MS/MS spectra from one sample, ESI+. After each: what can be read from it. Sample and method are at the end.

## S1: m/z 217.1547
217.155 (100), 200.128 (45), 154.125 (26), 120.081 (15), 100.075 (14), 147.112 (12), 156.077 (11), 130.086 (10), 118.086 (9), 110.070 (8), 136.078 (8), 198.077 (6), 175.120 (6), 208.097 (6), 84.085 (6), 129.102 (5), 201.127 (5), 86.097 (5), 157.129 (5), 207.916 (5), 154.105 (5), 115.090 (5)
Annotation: Fragments: 200.128 C10H18NO3+, 147.112 C6H15N2O2+, 120.081 C8H10N+, 100.075 C5H10NO+. Likely formula C10H20N2O3 ([M+H]+, ion C10H21N2O3+). Class: Carboxylic acids and derivatives. tR 97 s.
Possible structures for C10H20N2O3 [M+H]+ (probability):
  2-(5-aminopentanoylamino)-3-methylbutanoic acid, CC(C)C(NC(=O)CCCCN)C(=O)O, p=0.34
  other, p=0.66

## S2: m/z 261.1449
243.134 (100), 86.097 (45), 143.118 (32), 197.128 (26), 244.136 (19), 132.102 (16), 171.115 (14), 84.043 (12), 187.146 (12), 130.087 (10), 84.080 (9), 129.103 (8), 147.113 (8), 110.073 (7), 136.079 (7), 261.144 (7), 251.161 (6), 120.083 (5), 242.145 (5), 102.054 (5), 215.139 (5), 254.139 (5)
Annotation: Peaks explained: 243.134 C11H19N2O4+, 197.128 C10H17N2O2+, 143.118 C7H15N2O+, 86.097 C5H12N+. Likely formula C11H20N2O5 ([M+H]+, ion C11H21N2O5+). Class: Carboxylic acids and derivatives. tR 99 s.
Possible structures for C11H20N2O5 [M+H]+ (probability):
  Glu-Leu, CC(C)CC(NC(=O)C(N)CCC(=O)O)C(=O)O, p=0.08
  glutamylisoleucine, CCC(C)C(NC(=O)C(N)CCC(=O)O)C(=O)O, p=0.06
  other, p=0.86

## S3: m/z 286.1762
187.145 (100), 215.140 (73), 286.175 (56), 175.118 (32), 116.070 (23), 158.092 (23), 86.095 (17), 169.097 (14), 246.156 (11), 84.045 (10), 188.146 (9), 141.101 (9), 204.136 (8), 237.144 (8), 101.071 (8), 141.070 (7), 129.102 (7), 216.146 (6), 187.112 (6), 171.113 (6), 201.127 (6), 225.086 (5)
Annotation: Peaks explained: 215.140 C10H19N2O3+, 187.145 C9H19N2O2+, 116.070 C5H10NO2+. The ion is C13H24N3O4+. tR 101 s.

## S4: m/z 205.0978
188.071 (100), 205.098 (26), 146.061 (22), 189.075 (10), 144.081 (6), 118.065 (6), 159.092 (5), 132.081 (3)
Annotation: Fragment formulas: 188.071 C11H10NO2+, 146.061 C9H8NO+. Tryptophan, C11H12N2O2, [M+H]+, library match (level 2). SMILES OC(=O)C(N)Cc1c[nH]c2ccccc12 Could also be O=C(O)CNCc1c[nH]c2ccccc12. Class: Organoheterocyclic compounds > Indoles and derivatives. tR 111 s.

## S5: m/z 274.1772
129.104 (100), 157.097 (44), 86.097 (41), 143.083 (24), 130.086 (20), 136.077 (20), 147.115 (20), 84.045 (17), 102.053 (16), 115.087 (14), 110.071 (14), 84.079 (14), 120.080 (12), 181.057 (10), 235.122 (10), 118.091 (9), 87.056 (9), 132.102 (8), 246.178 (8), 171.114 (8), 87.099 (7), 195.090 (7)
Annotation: Main product ions: 157.097 C7H13N2O2+, 129.104 C6H13N2O+. Likely formula C12H23N3O4 ([M+H]+, ion C12H24N3O4+). tR 112 s.

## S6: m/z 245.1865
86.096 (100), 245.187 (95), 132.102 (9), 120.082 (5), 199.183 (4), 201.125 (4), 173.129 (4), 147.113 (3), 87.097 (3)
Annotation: Characteristic ions: 86.096 leucine/isoleucine immonium. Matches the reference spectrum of Leucylleucine. Formula C12H24N2O3, ion [M+H]+, structure CC(C)CC(N)C(=O)NC(CC(C)C)C(=O)O. Ambiguous: H-Leu-Ile-OH (CCC(C)C(NC(=O)C(N)CC(C)C)C(=O)O) fits too. Compound class: Organic acids and derivatives > Carboxylic acids and derivatives. tR 129 s.

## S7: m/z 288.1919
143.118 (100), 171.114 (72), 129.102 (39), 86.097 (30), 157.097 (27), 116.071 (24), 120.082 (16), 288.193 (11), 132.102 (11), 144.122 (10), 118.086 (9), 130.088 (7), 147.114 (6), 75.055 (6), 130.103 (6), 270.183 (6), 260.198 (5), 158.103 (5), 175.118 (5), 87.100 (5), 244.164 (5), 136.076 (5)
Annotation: Peaks explained: 171.114 C8H15N2O2+, 143.118 C7H15N2O+. Likely formula C13H25N3O4 ([M+H]+, ion C13H26N3O4+). tR 130 s.
Possible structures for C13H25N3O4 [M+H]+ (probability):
  Gly-Ile-Val, CCC(C)C(NC(=O)CN)C(=O)NC(C(=O)O)C(C)C, p=0.17
  Gly-Leu-Val, CC(C)CC(NC(=O)CN)C(=O)NC(C(=O)O)C(C)C, p=0.09
  Gly-Val-Ile, CCC(C)C(NC(=O)C(NC(=O)CN)C(C)C)C(=O)O, p=0.03
  other, p=0.71

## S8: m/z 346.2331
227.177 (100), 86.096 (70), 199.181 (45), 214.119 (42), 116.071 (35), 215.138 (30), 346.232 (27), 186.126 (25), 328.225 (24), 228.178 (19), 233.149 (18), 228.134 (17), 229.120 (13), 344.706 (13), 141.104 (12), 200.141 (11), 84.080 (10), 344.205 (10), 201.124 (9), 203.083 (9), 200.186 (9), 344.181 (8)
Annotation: Likely formula C16H31N3O5 ([M+H]+, ion C16H32N3O5+). Class: Polypeptides. tR 130 s.

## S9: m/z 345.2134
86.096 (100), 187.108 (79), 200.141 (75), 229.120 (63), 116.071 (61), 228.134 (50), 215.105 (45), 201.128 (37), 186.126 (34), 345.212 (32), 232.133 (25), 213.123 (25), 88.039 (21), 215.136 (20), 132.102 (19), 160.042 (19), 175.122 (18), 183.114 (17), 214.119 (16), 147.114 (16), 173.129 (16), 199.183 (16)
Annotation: Likely formula C15H28N4O5 ([M+H]+, ion C15H29N4O5+). tR 135 s.
Possible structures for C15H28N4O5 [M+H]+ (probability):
  Leu-Asn-Val, CC(C)CC(N)C(=O)NC(CC(N)=O)C(=O)NC(C(=O)O)C(C)C, p=0.08
  Ile-Asn-Val, CCC(C)C(N)C(=O)NC(CC(N)=O)C(=O)NC(C(=O)O)C(C)C, p=0.07
  Asn-Ile-Val, CCC(C)C(NC(=O)C(N)CC(N)=O)C(=O)NC(C(=O)O)C(C)C, p=0.03
  other, p=0.82

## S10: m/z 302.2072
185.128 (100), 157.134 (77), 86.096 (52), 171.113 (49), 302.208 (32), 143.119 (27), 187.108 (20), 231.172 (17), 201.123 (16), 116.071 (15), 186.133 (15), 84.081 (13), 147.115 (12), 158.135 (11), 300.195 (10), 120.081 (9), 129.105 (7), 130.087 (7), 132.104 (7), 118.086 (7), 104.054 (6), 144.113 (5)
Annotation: Assigned ions: 185.128 C9H17N2O2+, 157.134 C8H17N2O+. Likely formula C14H27N3O4 ([M+H]+, ion C14H28N3O4+). tR 136 s.
Possible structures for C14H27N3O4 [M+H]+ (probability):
  Ala-Leu-Val, CC(C)CC(NC(=O)C(C)N)C(=O)NC(C(=O)O)C(C)C, p=0.18
  Ala-Ile-Val, CCC(C)C(NC(=O)C(C)N)C(=O)NC(C(=O)O)C(C)C, p=0.09
  Ala-Val-Leu, CC(C)CC(NC(=O)C(NC(=O)C(C)N)C(C)C)C(=O)O, p=0.03
  other, p=0.70

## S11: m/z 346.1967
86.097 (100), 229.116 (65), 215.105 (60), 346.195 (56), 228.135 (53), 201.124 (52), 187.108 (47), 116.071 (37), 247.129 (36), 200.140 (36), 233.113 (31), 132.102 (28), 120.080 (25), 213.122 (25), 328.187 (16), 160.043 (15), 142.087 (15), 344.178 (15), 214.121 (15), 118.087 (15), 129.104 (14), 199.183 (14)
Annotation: Peaks explained: 229.116 C10H17N2O4+, 86.097 C5H12N+. Likely formula C15H27N3O6 ([M+H]+, ion C15H28N3O6+). tR 136 s.

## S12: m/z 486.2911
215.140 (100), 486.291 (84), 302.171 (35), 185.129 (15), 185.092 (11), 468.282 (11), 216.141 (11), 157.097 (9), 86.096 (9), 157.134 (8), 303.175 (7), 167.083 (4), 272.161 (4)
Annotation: Fragments: 302.171 C13H24N3O5+, 215.140 C10H19N2O3+, 185.129 C9H17N2O2+. Likely formula C22H39N5O7 ([M+H]+, ion C22H40N5O7+). Class: Polypeptides. tR 139 s.
Possible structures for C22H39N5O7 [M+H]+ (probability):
  CC(C)CC(N)C(=O)NC(C)C(=O)NC(CO)C(=O)N1CCCC1C(=O)NC(C(=O)O)C(C)C (in silico), p=0.09
  CC(C)CC(NC(=O)C(C)N)C(=O)NC(CO)C(=O)N1CCCC1C(=O)NC(C(=O)O)C(C)C (in silico), p=0.03
  other, p=0.88

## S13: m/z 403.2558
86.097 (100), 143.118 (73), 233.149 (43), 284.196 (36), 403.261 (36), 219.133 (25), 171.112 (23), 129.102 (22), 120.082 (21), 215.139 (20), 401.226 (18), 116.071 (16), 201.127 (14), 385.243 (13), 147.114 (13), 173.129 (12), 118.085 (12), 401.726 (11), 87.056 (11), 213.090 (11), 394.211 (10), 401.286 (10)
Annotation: Likely formula C18H34N4O6 ([M+H]+, ion C18H35N4O6+). tR 146 s.

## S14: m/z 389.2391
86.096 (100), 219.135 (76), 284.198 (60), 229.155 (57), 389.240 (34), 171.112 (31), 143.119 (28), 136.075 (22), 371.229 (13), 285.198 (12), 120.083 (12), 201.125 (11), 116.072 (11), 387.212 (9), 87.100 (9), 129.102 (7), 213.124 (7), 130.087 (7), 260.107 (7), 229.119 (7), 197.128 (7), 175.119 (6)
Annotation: Peaks explained: 284.198 C14H26N3O3+, 229.155 C11H21N2O3+, 219.135 C9H19N2O4+, 171.112 C8H15N2O2+, 143.119 C7H15N2O+, 86.096 C5H12N+. Likely formula C17H32N4O6 ([M+H]+, ion C17H33N4O6+). Class: Polypeptides. tR 148 s.

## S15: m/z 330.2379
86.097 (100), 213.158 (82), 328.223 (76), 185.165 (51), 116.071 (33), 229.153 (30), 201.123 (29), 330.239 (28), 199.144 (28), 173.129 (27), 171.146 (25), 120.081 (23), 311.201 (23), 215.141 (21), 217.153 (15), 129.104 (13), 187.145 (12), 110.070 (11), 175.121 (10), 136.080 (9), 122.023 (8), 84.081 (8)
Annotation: Assigned ions: 229.153 C11H21N2O3+, 213.158 C11H21N2O2+, 201.123 C9H17N2O3+, 185.165 C10H21N2O+, 116.071 C5H10NO2+, 86.097 C5H12N+. Likely formula C16H31N3O4 ([M+H]+, ion C16H32N3O4+). tR 152 s.

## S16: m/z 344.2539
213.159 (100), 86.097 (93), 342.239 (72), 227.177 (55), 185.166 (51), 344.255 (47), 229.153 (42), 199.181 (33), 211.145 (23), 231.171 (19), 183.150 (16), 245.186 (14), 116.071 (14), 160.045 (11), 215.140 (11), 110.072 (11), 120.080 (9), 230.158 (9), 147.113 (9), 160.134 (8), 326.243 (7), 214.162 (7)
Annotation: Fragments: 213.159 C11H21N2O2+, 86.097 C5H12N+. Likely formula C17H33N3O4 ([M+H]+, ion C17H34N3O4+). tR 168 s.

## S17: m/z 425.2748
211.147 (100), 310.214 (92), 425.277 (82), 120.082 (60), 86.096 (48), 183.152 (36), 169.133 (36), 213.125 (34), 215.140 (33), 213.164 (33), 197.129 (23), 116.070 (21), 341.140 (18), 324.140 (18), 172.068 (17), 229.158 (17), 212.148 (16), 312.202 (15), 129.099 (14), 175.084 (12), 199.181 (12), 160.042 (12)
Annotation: Peaks explained: 310.214 C16H28N3O3+, 211.147 C16H19+, 120.082 C8H10N+. Likely formula C21H36N4O5 ([M+H]+, ion C21H37N4O5+). tR 175 s.
Possible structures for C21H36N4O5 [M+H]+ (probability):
  CC(C)CC(N)C(=O)N1CCCC1C(=O)NC(C(=O)N1CCCC1C(=O)O)C(C)C (in silico), p=0.09
  CCC(C)C(N)C(=O)N1CCCC1C(=O)NC(C(=O)N1CCCC1C(=O)O)C(C)C (in silico), p=0.03
  other, p=0.88

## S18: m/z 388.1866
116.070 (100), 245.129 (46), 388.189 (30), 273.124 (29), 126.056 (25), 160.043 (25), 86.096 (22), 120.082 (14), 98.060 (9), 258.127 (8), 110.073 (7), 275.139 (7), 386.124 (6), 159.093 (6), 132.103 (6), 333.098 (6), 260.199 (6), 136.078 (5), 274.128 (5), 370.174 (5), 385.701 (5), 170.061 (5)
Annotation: Fragment formulas: 273.124 C15H17N2O3+, 245.129 C14H17N2O2+, 126.056 C6H8NO2+, 120.082 C8H10N+, 116.070 C5H10NO2+, 86.096 C5H12N+. Likely formula C20H25N3O5 ([M+H]+, ion C20H26N3O5+). Class: Carboxylic acids and derivatives. tR 190 s.

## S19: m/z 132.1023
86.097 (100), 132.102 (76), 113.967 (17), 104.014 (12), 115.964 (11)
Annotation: Likely formula C6H13NO2 ([M+H]+, ion C6H14NO2+). Class: Carboxylic acids and derivatives. tR 219 s.
Possible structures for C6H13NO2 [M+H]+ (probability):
  Isoleucine, CCC(C)C(N)C(=O)O, p=0.30
  Leucine, CC(C)CC(N)C(=O)O, p=0.05
  other, p=0.65

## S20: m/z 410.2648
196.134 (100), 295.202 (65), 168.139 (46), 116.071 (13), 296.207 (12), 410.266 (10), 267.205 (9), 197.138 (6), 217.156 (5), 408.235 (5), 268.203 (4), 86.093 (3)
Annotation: Main product ions: 295.202 C16H27N2O3+, 196.134 C11H18NO2+, 168.139 C10H18NO+. Likely formula C21H35N3O5 ([M+H]+, ion C21H36N3O5+). Class: Carboxylic acids and derivatives. tR 257 s.

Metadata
Organism or sample type: Mus musculus
Acquired on: maXis
Treatment: high-fat diet
Material: feces
Time: 11 months
Genotype: Iga knockout
Strain: C57Bl/6
Method: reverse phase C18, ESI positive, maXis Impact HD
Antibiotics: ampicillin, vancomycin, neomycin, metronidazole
Health: NASH, obesity, HCC, no IgA, ABX
Extract: ethanol-water (9:1)
Project: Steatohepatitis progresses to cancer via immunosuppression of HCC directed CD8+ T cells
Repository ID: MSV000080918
